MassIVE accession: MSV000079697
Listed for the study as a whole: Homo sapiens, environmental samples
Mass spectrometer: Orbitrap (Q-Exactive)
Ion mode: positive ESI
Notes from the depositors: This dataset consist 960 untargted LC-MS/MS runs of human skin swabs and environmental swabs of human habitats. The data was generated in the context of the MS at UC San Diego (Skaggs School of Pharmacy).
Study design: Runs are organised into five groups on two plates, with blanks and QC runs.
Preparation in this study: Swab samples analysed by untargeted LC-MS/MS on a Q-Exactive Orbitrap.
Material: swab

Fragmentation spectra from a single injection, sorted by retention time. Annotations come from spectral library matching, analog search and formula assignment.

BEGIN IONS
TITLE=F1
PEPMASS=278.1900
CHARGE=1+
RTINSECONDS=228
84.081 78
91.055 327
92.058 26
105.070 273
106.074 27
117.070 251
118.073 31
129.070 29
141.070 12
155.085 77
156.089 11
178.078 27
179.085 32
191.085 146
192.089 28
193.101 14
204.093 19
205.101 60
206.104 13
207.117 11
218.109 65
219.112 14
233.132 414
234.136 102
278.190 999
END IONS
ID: [M+H]+ of Amitriptyline (C20H23N); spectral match. CN(C)CCC=C1c2ccccc2CCc2ccccc21. Belongs to Dibenzocycloheptenes.
Peak formulas, by exact mass: 84.081: C5H10N+; 91.055: C7H7+ benzyl/tropylium; 105.070: C8H9+; 117.070: C9H9+; 129.070: C10H9+; 141.070: C11H9+; 155.085: C12H11+; 179.085: C14H11+ (loss of C6H13N); 191.085: C15H11+ (loss of C5H13N); 193.101: C15H13+ (loss of C5H11N); 205.101: C16H13+ (piece *C=C1c2ccccc2CCc2ccccc21); 207.117: C16H15+ (piece *C=C1c2ccccc2CCc2ccccc21); 218.109: C17H14+•; 233.132: C18H17+ (loss of C2H7N); 278.190: precursor

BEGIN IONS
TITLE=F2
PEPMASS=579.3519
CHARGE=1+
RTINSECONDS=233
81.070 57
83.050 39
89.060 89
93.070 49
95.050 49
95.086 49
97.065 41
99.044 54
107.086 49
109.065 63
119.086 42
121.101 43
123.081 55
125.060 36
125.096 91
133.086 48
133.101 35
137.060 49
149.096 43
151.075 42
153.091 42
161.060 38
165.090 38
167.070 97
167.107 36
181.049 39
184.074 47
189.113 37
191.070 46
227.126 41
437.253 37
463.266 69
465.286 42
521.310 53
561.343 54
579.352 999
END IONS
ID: Level 4: C32H51O9+.
Peak formulas, by exact mass: 81.070: C6H9+; 83.050: C5H7O+; 93.070: C7H9+; 95.050: C6H7O+; 95.086: C7H11+; 97.065: C6H9O+; 99.044: C5H7O2+; 107.086: C8H11+; 109.065: C7H9O+; 119.086: C9H11+; 121.101: C9H13+; 125.060: C7H9O2+; 133.101: C10H13+; 137.060: C8H9O2+; 149.096: C10H13O+; 151.075: C9H11O2+; 153.091: C9H13O2+; 161.060: C10H9O2+; 165.090: C10H13O2+; 167.070: C9H11O3+; 167.107: C10H15O2+; 181.049: C9H9O4+; 184.074: C9H12O4+•; 189.113: C9H17O4+; 191.070: C11H11O3+; 437.253: C24H37O7+; 465.286: C26H41O7+; 521.310: C29H45O8+ (loss of C3H6O); 561.343: C32H49O8+ (loss of H2O); 579.352: precursor

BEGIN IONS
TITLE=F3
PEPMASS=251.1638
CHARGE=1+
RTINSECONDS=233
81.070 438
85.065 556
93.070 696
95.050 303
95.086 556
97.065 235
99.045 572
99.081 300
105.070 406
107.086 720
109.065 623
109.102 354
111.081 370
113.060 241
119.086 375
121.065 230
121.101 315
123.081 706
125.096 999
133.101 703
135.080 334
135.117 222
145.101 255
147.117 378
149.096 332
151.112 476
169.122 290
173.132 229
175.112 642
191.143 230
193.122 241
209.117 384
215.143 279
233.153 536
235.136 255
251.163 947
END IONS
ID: Composition C15H23O3+; not identified further.
Peak formulas, by exact mass: 81.070: C6H9+; 85.065: C5H9O+; 93.070: C7H9+; 95.050: C6H7O+; 95.086: C7H11+; 97.065: C6H9O+; 99.045: C5H7O2+; 99.081: C6H11O+; 105.070: C8H9+; 107.086: C8H11+; 109.065: C7H9O+; 109.102: C8H13+; 111.081: C7H11O+; 113.060: C6H9O2+; 119.086: C9H11+; 121.065: C8H9O+; 121.101: C9H13+; 133.101: C10H13+; 135.117: C10H15+; 145.101: C11H13+; 147.117: C11H15+; 149.096: C10H13O+; 151.112: C10H15O+; 169.122: C10H17O2+ (loss of C5H6O); 173.132: C13H17+ (loss of C2H6O3); 175.112: C12H15O+ (loss of C3H8O2); 191.143: C13H19O+ (loss of C2H4O2); 193.122: C12H17O2+ (loss of C3H6O); 209.117: C12H17O3+ (loss of C3H6); 215.143: C15H19O+ (loss of 2 H2O); 233.153: C15H21O2+ (loss of H2O); 251.163: precursor

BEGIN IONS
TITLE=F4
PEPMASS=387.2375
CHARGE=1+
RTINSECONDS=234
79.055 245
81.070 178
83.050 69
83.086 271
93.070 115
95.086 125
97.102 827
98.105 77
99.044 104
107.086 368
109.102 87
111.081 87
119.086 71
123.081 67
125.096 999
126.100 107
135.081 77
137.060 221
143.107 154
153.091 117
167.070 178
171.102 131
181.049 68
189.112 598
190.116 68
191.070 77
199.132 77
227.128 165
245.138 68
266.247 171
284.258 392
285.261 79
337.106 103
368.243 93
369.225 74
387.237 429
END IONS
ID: Composition C20H35O7+; not identified further.
Peak formulas, by exact mass: 79.055: C6H7+; 81.070: C6H9+; 83.050: C5H7O+; 83.086: C6H11+; 93.070: C7H9+; 95.086: C7H11+; 97.102: C7H13+; 99.044: C5H7O2+; 107.086: C8H11+; 109.102: C8H13+; 111.081: C7H11O+; 119.086: C9H11+; 137.060: C8H9O2+; 143.107: C8H15O2+; 153.091: C9H13O2+; 167.070: C9H11O3+; 171.102: C9H15O3+; 181.049: C9H9O4+; 189.112: C9H17O4+; 191.070: C11H11O3+; 199.132: C11H19O3+; 227.128: C12H19O4+; 245.138: C12H21O5+; 387.237: precursor

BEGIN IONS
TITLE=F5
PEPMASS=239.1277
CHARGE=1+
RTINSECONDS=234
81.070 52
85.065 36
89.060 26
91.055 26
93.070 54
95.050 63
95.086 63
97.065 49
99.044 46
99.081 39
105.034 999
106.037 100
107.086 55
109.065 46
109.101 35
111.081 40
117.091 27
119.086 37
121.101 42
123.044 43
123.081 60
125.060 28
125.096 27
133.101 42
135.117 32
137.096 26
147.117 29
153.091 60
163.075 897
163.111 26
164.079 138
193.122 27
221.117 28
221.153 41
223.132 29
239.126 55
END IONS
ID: Ion C13H19O4+, likely [M+H]+ of C13H18O4; structure open. Likely class: Benzene and substituted derivatives.
Peak formulas, by exact mass: 81.070: C6H9+; 93.070: C7H9+; 95.050: C6H7O+; 95.086: C7H11+; 97.065: C6H9O+; 99.044: C5H7O2+; 105.034: C7H5O+; 107.086: C8H11+; 109.065: C7H9O+; 121.101: C9H13+; 123.044: C7H7O2+; 133.101: C10H13+; 153.091: C9H13O2+ (loss of C4H6O2); 163.075: C10H11O2+ (loss of C3H8O2); 239.126: precursor

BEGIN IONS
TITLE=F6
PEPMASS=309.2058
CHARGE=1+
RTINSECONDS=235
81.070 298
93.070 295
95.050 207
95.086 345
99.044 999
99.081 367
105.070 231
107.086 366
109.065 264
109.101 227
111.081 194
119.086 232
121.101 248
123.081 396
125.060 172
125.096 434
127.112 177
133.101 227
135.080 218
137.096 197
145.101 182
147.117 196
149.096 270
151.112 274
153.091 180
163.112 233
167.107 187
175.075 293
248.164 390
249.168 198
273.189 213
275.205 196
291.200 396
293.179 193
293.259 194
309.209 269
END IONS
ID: Composition C18H29O4+; not identified further.
Peak formulas, by exact mass: 81.070: C6H9+; 93.070: C7H9+; 95.050: C6H7O+; 95.086: C7H11+; 99.044: C5H7O2+; 99.081: C6H11O+; 105.070: C8H9+; 107.086: C8H11+; 109.065: C7H9O+; 109.101: C8H13+; 111.081: C7H11O+; 119.086: C9H11+; 121.101: C9H13+; 125.060: C7H9O2+; 127.112: C8H15O+; 133.101: C10H13+; 137.096: C9H13O+; 145.101: C11H13+; 147.117: C11H15+; 149.096: C10H13O+; 151.112: C10H15O+; 153.091: C9H13O2+; 163.112: C11H15O+; 167.107: C10H15O2+; 309.209: precursor

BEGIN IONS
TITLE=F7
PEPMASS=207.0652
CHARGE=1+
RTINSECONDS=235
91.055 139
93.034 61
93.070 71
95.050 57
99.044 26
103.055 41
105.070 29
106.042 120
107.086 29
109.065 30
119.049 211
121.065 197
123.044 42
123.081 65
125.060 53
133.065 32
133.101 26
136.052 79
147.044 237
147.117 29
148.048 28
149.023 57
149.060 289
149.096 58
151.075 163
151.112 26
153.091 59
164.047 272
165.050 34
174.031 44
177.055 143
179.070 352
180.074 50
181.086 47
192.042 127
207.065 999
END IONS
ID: Composition C11H11O4+; not identified further.
Peak formulas, by exact mass: 91.055: C7H7+; 93.034: C6H5O+; 93.070: C7H9+; 95.050: C6H7O+; 99.044: C5H7O2+; 103.055: C8H7+; 105.070: C8H9+; 106.042: C7H6O+•; 107.086: C8H11+ (loss of C3O4); 109.065: C7H9O+ (loss of C4H2O3); 119.049: C8H7O+ (loss of C3H4O3); 121.065: C8H9O+ (loss of C3H2O3); 123.044: C7H7O2+ (loss of C4H4O2); 125.060: C7H9O2+ (loss of C4H2O2); 133.065: C9H9O+ (loss of C2H2O3); 136.052: C8H8O2+•; 147.044: C9H7O2+ (loss of C2H4O2); 149.023: C8H5O3+ (loss of C3H6O); 149.060: C9H9O2+ (loss of C2H2O2); 151.075: C9H11O2+ (loss of C2O2); 164.047: C9H8O3+•; 174.031: C10H6O3+•; 177.055: C10H9O3+ (loss of CH2O); 179.070: C10H11O3+ (loss of CO); 192.042: C10H8O4+•; 207.065: precursor
Structure candidates, most likely first: 4-(hydroxymethyl)-5,7-dimethoxy-3H-2-benzofuran-1-one, COc1cc(OC)c2c(c1CO)COC2=O as [M+H-H2O]+, p=0.07; 5,7-dimethoxy-1-benzofuran-2-carbaldehyde, COc1cc(OC)c2oc(C=O)cc2c1 as [M+H]+, p=0.04; not listed, p=0.89

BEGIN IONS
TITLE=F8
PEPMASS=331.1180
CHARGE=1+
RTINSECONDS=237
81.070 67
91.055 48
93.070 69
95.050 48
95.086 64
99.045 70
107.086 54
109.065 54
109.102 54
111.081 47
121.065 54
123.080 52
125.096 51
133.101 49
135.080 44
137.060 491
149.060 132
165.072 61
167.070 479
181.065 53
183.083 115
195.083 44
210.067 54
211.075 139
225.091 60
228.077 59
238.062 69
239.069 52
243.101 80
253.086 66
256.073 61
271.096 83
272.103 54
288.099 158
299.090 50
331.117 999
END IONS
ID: Ion C18H19O6+, likely [M+H]+ of C18H18O6; structure open.
Peak formulas, by exact mass: 81.070: C6H9+; 91.055: C7H7+; 93.070: C7H9+; 95.050: C6H7O+; 95.086: C7H11+; 99.045: C5H7O2+; 107.086: C8H11+; 109.065: C7H9O+; 109.102: C8H13+; 111.081: C7H11O+; 121.065: C8H9O+; 133.101: C10H13+; 137.060: C8H9O2+; 149.060: C9H9O2+; 167.070: C9H11O3+; 181.065: C13H9O+; 210.067: C14H10O2+•; 211.075: C14H11O2+; 225.091: C15H13O2+; 228.077: C14H12O3+•; 238.062: C15H10O3+•; 243.101: C15H15O3+ (loss of C3H4O3); 253.086: C16H13O3+ (loss of C2H6O3); 256.073: C15H12O4+•; 271.096: C16H15O4+ (loss of C2H4O2); 288.099: C16H16O5+•; 331.117: precursor

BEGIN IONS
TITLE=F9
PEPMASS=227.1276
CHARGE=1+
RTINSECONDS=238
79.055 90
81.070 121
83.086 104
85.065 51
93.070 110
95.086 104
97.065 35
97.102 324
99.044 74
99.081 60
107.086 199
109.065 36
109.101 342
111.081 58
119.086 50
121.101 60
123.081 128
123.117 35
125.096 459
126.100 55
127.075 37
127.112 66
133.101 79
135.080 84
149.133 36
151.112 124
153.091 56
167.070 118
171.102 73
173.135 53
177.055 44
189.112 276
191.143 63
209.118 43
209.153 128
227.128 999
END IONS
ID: Composition C12H19O4+; not identified further. May be an in-source fragment.
Peak formulas, by exact mass: 79.055: C6H7+; 81.070: C6H9+; 83.086: C6H11+; 85.065: C5H9O+; 93.070: C7H9+; 95.086: C7H11+; 97.065: C6H9O+; 97.102: C7H13+; 99.044: C5H7O2+; 99.081: C6H11O+; 107.086: C8H11+; 109.065: C7H9O+; 109.101: C8H13+; 111.081: C7H11O+; 119.086: C9H11+; 121.101: C9H13+; 123.117: C9H15+; 127.075: C7H11O2+; 127.112: C8H15O+; 133.101: C10H13+ (loss of C2H6O4); 149.133: C11H17+ (loss of CH2O4); 151.112: C10H15O+ (loss of C2H4O3); 153.091: C9H13O2+ (loss of C3H6O2); 167.070: C9H11O3+ (loss of C3H8O); 171.102: C9H15O3+ (loss of C3H4O); 189.112: C9H17O4+ (loss of C3H2); 209.118: C12H17O3+ (loss of H2O); 227.128: precursor

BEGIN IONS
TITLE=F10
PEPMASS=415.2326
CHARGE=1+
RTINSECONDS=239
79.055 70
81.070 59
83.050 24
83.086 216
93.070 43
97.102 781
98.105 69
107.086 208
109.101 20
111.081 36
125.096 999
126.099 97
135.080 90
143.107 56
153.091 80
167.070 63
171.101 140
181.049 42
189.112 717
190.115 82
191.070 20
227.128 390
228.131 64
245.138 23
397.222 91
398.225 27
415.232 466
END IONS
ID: Composition C21H35O8+; not identified further.
Peak formulas, by exact mass: 79.055: C6H7+; 81.070: C6H9+; 83.086: C6H11+; 93.070: C7H9+; 97.102: C7H13+; 107.086: C8H11+; 143.107: C8H15O2+; 153.091: C9H13O2+; 167.070: C9H11O3+; 171.101: C9H15O3+; 181.049: C9H9O4+; 189.112: C9H17O4+; 227.128: C12H19O4+; 397.222: C21H33O7+ (loss of H2O); 415.232: precursor

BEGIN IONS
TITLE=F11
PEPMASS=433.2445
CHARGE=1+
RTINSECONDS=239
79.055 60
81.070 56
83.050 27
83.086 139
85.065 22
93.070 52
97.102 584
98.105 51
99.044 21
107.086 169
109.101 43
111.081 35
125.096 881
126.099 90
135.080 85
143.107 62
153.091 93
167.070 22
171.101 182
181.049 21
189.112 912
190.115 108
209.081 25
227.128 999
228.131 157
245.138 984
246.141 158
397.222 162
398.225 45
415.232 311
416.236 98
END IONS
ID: Ion formula probably C21H37O9+.
Peak formulas, by exact mass: 79.055: C6H7+; 81.070: C6H9+; 83.086: C6H11+; 93.070: C7H9+; 97.102: C7H13+; 107.086: C8H11+; 109.101: C8H13+; 143.107: C8H15O2+; 153.091: C9H13O2+; 171.101: C9H15O3+; 189.112: C9H17O4+; 227.128: C12H19O4+; 245.138: C12H21O5+; 397.222: C21H33O7+ (loss of 2 H2O); 415.232: C21H35O8+ (loss of H2O)

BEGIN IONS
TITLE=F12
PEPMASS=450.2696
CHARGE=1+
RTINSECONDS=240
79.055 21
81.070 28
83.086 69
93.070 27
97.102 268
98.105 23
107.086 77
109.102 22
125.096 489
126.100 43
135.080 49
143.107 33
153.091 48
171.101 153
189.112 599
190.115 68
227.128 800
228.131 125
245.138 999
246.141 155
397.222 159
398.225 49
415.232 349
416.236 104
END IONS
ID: Ion formula probably C21H40NO9+.
Peak formulas, by exact mass: 83.086: C6H11+; 97.102: C7H13+; 107.086: C8H11+; 153.091: C9H13O2+; 171.101: C9H15O3+; 189.112: C9H17O4+; 227.128: C12H19O4+; 245.138: C12H21O5+; 397.222: C21H33O7+ (loss of 2 H2O + NH3); 415.232: C21H35O8+ (loss of H2O + NH3)

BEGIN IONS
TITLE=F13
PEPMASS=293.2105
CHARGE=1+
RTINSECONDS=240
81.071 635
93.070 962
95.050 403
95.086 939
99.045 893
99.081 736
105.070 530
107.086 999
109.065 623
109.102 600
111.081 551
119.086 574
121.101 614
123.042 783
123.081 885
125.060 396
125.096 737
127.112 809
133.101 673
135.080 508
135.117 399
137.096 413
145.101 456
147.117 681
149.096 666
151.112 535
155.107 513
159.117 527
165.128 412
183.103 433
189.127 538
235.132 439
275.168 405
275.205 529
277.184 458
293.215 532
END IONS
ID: Composition C18H29O3+; not identified further.
Peak formulas, by exact mass: 81.071: C6H9+; 93.070: C7H9+; 95.050: C6H7O+; 95.086: C7H11+; 99.045: C5H7O2+; 99.081: C6H11O+; 105.070: C8H9+; 107.086: C8H11+; 109.065: C7H9O+; 109.102: C8H13+; 111.081: C7H11O+; 119.086: C9H11+; 121.101: C9H13+; 125.060: C7H9O2+; 127.112: C8H15O+; 133.101: C10H13+; 135.117: C10H15+; 137.096: C9H13O+; 145.101: C11H13+; 147.117: C11H15+; 149.096: C10H13O+; 151.112: C10H15O+; 155.107: C9H15O2+; 159.117: C12H15+; 165.128: C11H17O+; 189.127: C13H17O+; 293.215: precursor

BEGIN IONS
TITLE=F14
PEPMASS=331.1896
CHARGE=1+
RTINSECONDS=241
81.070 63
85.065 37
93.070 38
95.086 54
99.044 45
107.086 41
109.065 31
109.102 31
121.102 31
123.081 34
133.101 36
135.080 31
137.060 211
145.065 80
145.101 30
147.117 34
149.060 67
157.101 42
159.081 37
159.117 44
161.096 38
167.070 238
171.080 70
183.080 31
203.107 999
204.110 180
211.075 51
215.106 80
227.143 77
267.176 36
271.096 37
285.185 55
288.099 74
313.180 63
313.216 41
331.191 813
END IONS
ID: Composition C20H27O4+; not identified further.
Peak formulas, by exact mass: 81.070: C6H9+; 95.086: C7H11+; 99.044: C5H7O2+; 107.086: C8H11+; 137.060: C8H9O2+; 145.065: C10H9O+; 149.060: C9H9O2+; 157.101: C12H13+; 159.117: C12H15+; 167.070: C9H11O3+; 171.080: C12H11O+; 203.107: C13H15O2+; 215.106: C14H15O2+; 227.143: C16H19O+; 285.185: C19H25O2+ (loss of CH2O2); 313.180: C20H25O3+ (loss of H2O); 331.191: precursor

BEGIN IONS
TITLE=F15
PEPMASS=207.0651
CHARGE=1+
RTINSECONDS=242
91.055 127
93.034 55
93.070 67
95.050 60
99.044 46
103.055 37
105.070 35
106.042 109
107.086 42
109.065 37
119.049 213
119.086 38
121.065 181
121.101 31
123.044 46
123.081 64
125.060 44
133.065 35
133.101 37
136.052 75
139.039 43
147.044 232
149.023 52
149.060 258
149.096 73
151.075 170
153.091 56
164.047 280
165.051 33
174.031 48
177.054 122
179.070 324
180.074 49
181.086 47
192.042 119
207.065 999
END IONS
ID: Composition C11H11O4+; not identified further.
Peak formulas, by exact mass: 91.055: C7H7+; 93.034: C6H5O+; 93.070: C7H9+; 95.050: C6H7O+; 99.044: C5H7O2+; 103.055: C8H7+; 105.070: C8H9+; 106.042: C7H6O+•; 107.086: C8H11+ (loss of C3O4); 109.065: C7H9O+ (loss of C4H2O3); 119.049: C8H7O+ (loss of C3H4O3); 119.086: C9H11+ (loss of C2O4); 121.065: C8H9O+ (loss of C3H2O3); 123.044: C7H7O2+ (loss of C4H4O2); 125.060: C7H9O2+ (loss of C4H2O2); 133.065: C9H9O+ (loss of C2H2O3); 136.052: C8H8O2+•; 139.039: C7H7O3+ (loss of C4H4O); 147.044: C9H7O2+ (loss of C2H4O2); 149.023: C8H5O3+ (loss of C3H6O); 149.060: C9H9O2+ (loss of C2H2O2); 151.075: C9H11O2+ (loss of C2O2); 164.047: C9H8O3+•; 174.031: C10H6O3+•; 177.054: C10H9O3+ (loss of CH2O); 179.070: C10H11O3+ (loss of CO); 192.042: C10H8O4+•; 207.065: precursor

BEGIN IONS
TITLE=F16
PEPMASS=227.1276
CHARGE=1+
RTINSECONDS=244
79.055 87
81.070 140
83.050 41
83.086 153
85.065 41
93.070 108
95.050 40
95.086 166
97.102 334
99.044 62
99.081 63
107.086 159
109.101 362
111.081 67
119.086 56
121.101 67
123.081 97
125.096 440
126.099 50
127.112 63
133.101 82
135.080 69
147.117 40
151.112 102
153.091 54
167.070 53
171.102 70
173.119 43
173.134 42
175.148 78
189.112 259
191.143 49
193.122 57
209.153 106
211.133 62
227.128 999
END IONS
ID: Composition C12H19O4+; not identified further. May be an in-source fragment.
Peak formulas, by exact mass: 79.055: C6H7+; 81.070: C6H9+; 83.050: C5H7O+; 83.086: C6H11+; 85.065: C5H9O+; 93.070: C7H9+; 95.050: C6H7O+; 95.086: C7H11+; 97.102: C7H13+; 99.044: C5H7O2+; 99.081: C6H11O+; 107.086: C8H11+; 109.101: C8H13+; 111.081: C7H11O+; 119.086: C9H11+; 121.101: C9H13+; 127.112: C8H15O+; 133.101: C10H13+ (loss of C2H6O4); 147.117: C11H15+ (loss of CH4O4); 151.112: C10H15O+ (loss of C2H4O3); 153.091: C9H13O2+ (loss of C3H6O2); 167.070: C9H11O3+ (loss of C3H8O); 171.102: C9H15O3+ (loss of C3H4O); 189.112: C9H17O4+ (loss of C3H2); 227.128: precursor

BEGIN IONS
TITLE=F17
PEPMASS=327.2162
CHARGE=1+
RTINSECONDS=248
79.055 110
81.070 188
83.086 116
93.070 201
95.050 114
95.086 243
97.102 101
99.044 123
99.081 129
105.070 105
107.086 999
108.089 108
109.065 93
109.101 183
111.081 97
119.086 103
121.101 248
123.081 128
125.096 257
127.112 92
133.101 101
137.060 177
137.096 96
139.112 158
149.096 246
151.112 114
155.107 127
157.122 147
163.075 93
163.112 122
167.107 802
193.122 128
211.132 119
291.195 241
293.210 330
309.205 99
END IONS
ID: Composition C18H31O5+; not identified further.
Peak formulas, by exact mass: 79.055: C6H7+; 81.070: C6H9+; 83.086: C6H11+; 93.070: C7H9+; 95.050: C6H7O+; 95.086: C7H11+; 97.102: C7H13+; 99.044: C5H7O2+; 99.081: C6H11O+; 105.070: C8H9+; 107.086: C8H11+; 109.065: C7H9O+; 109.101: C8H13+; 111.081: C7H11O+; 119.086: C9H11+; 121.101: C9H13+; 127.112: C8H15O+; 133.101: C10H13+; 137.060: C8H9O2+; 137.096: C9H13O+; 139.112: C9H15O+; 149.096: C10H13O+; 151.112: C10H15O+; 155.107: C9H15O2+; 157.122: C9H17O2+; 163.075: C10H11O2+; 163.112: C11H15O+; 167.107: C10H15O2+; 193.122: C12H17O2+; 211.132: C12H19O3+; 291.195: C18H27O3+ (loss of 2 H2O); 309.205: C18H29O4+ (loss of H2O)

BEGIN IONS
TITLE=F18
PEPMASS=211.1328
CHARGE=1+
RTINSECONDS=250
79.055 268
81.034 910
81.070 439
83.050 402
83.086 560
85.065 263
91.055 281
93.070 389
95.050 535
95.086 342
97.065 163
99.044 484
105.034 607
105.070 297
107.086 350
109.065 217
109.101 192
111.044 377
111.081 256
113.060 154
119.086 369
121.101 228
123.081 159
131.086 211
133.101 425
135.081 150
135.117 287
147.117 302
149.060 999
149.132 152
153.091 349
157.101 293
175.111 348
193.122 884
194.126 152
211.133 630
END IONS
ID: Composition C12H19O3+; not identified further.
Peak formulas, by exact mass: 79.055: C6H7+; 81.034: C5H5O+; 81.070: C6H9+; 83.050: C5H7O+; 83.086: C6H11+; 85.065: C5H9O+; 91.055: C7H7+; 93.070: C7H9+; 95.050: C6H7O+; 95.086: C7H11+; 97.065: C6H9O+; 99.044: C5H7O2+; 105.034: C7H5O+; 105.070: C8H9+; 107.086: C8H11+; 109.065: C7H9O+; 109.101: C8H13+; 111.044: C6H7O2+; 111.081: C7H11O+; 113.060: C6H9O2+ (loss of C6H10O); 119.086: C9H11+ (loss of C3H8O3); 121.101: C9H13+ (loss of C3H6O3); 131.086: C10H11+ (loss of C2H8O3); 133.101: C10H13+ (loss of C2H6O3); 135.117: C10H15+ (loss of C2H4O3); 147.117: C11H15+ (loss of CH2O2 + H2O); 149.060: C9H9O2+ (loss of C3H10O); 149.132: C11H17+ (loss of CH2O3); 153.091: C9H13O2+ (loss of C3H6O); 157.101: C12H13+ (loss of 3 H2O); 175.111: C12H15O+ (loss of 2 H2O); 193.122: C12H17O2+ (loss of H2O); 211.133: precursor
